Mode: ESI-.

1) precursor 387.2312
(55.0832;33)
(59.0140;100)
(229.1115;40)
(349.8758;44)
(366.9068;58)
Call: Not annotated. Energy setting: 27.5.

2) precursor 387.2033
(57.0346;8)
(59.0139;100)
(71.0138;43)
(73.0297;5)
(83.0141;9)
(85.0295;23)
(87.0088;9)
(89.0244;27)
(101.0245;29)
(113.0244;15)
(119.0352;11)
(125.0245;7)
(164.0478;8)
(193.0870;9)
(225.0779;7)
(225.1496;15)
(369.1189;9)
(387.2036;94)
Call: C19H31O8-; most likely C19H32O8 as [M-H]-. No structure assigned. Energy setting: 27.5.

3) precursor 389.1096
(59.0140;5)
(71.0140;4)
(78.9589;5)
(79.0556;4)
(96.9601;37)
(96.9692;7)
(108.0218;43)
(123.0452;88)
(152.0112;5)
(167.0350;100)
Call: C16H21O11-; most likely C14H18O9 as [M+CH3COO]-. No structure assigned. Energy setting: 27.5.

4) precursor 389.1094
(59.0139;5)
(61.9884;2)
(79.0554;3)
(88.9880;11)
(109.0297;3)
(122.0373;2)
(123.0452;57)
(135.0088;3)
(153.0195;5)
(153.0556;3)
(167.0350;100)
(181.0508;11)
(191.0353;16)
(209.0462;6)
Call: Assigned ions: 191.0353 C10H7O4-, 167.0350 C8H7O4-, 123.0452 C7H7O2-. C16H21O11-; most likely C14H18O9 as [M+CH3COO]-. No structure assigned. Energy setting: 27.5.

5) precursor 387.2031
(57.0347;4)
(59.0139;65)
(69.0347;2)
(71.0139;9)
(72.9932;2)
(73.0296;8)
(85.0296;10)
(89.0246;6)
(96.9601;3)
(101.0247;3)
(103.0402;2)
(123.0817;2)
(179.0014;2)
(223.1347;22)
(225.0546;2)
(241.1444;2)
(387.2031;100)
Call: Main product ions: 223.1347 C13H19O3-, 85.0296 C4H5O2-, 71.0139 C3H3O2-, 59.0139 C2H3O2-. C19H31O8-; most likely C19H32O8 as [M-H]-. No structure assigned. Energy setting: 27.5.

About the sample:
Species named by the depositors: Cercis glabra
Instrument: Q Exactive
Title: Reference metabolome of Cercis glabra, several tissues, redundant spectra removed
